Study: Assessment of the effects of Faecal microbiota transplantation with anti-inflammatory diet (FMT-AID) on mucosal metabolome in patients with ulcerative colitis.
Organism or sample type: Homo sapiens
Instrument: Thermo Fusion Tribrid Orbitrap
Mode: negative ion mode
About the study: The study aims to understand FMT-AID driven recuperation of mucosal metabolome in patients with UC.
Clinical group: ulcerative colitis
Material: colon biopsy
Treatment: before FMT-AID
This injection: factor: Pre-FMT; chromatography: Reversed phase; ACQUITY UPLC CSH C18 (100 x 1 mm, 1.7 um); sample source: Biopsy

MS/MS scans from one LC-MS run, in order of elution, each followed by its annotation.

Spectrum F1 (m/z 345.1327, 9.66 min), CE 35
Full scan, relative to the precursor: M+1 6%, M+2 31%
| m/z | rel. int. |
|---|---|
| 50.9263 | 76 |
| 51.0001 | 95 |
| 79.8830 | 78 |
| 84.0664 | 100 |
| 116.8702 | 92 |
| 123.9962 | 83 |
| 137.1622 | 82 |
No confident match or formula.

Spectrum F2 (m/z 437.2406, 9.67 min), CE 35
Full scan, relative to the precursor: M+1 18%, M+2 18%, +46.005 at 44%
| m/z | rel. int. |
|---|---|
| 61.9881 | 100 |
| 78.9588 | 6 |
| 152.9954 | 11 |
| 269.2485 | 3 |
No confident match or formula.

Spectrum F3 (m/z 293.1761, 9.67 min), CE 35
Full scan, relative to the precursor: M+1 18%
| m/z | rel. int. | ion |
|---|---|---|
| 71.0136 | 6 | C3H3O2- |
| 96.9598 | 14 |  |
| 136.0890 | 18 | C9H12O-• |
| 177.0919 | 5 | C11H13O2- (loss of C6H12O2) |
| 192.1153 | 18 | C12H16O2-• |
| 193.1595 | 40 | C13H21O- (loss of C4H4O3) |
| 205.1232 | 6 | C13H17O2- (loss of C4H8O2) |
| 220.1467 | 46 | C14H20O2-• |
| 221.1545 | 100 | C14H21O2- (loss of C3H4O2) |
| 236.1052 | 68 | C13H16O4-• |
| 249.1858 | 15 | C16H25O2- (loss of CO2) |
| 293.1774 | 29 | precursor |
The ion is best explained as C17H25O4-.

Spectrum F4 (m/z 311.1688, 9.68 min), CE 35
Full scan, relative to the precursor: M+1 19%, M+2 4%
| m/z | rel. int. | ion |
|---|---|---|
| 118.9660 | 1 |  |
| 146.9609 | 4 |  |
| 170.0039 | 1 |  |
| 174.9558 | 5 |  |
| 183.0119 | 44 | C8H7O3S- (loss of C9H20) |
| 184.0198 | 8 | C8H8O3S-• |
| 197.0275 | 2 | C9H9O3S- (loss of C8H18) |
| 198.0355 | 1 |  |
| 311.1685 | 100 | precursor |
The ion is C17H27O3S-. (p = 1.00)

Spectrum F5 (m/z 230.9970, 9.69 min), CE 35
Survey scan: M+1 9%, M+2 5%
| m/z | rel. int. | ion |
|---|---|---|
| 92.0265 | 28 | C6H4O-• |
| 110.9754 | 3 |  |
| 136.0163 | 20 | C7H4O3-• |
| 151.0397 | 100 | C8H7O3- (loss of SO3) |
| 230.9964 | 7 | precursor |
Likely formula C8H8O6S ([M-H]-, ion C8H7O6S-). (p = 1.00).
Structure candidates for C8H8O6S [M-H]-, most likely first: methyl-4-hydroxybenzoate O-sulfate, COC(=O)c1ccc(OS(=O)(=O)O)cc1 49%; Vanillin-4-sulfate, COc1cc(C=O)ccc1OS(=O)(=O)O 4%; COC(=O)c1cccc(OS(=O)(=O)O)c1 (in silico) 3%; other 44%

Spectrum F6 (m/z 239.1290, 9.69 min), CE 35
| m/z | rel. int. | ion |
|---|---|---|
| 52.0694 | 12 |  |
| 96.9597 | 15 |  |
| 101.0605 | 15 | C5H9O2- (loss of C8H10O2) |
| 139.0397 | 11 | C7H7O3- (loss of C6H12O) |
| 154.0632 | 30 | C8H10O3-• |
| 167.1437 | 11 | C11H19O- (loss of C2O3) |
| 177.8697 | 10 |  |
| 193.0996 | 19 |  |
| 195.1387 | 100 | C12H19O2- (loss of CO2) |
Likely formula C13H20O4 ([M-H]-, ion C13H19O4-). (p = 0.95).
Structure candidates for C13H20O4 [M-H]-, most likely first: CC(C)CC(=O)C1=C(O)C(CC(C)C)OC1=O 7%; CC(C)(C)C(=O)C1(O)OC(=O)C=C1C(C)(C)C (in silico) 7%; other 86%

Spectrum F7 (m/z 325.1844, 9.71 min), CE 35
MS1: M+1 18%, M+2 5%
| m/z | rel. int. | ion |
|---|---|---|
| 170.0039 | 1 |  |
| 183.0119 | 42 | C8H7O3S- (loss of C10H22) |
| 184.0199 | 6 | C8H8O3S-• |
| 197.0275 | 2 | C9H9O3S- (loss of C9H20) |
| 325.1841 | 100 | precursor |
The ion is C18H29O3S-. (p = 1.00)

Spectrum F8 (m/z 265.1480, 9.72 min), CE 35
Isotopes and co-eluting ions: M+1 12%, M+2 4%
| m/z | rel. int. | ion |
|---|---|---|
| 79.9570 | 3 |  |
| 96.9598 | 100 | HO4S- (loss of C12H24) |
| 265.1477 | 58 | precursor |
Dodecyl sulfate, CCCCCCCCCCCCOS(=O)(=O)O or a close isomer (C12H26O4S, [M-H]-). Likely class: Organic sulfuric acids and derivatives. (p = 0.91).
Structure candidates for C12H26O4S [M-H]-, most likely first: Dodecyl sulfate, CCCCCCCCCCCCOS(=O)(=O)O 91%; other 9%
